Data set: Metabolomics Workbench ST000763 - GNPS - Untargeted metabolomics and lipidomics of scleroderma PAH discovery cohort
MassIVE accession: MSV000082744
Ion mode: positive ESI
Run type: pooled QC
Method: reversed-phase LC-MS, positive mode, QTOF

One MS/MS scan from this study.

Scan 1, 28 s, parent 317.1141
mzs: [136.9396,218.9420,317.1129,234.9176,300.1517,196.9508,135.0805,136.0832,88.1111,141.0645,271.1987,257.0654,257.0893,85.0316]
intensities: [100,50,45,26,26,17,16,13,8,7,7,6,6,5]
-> No annotation.
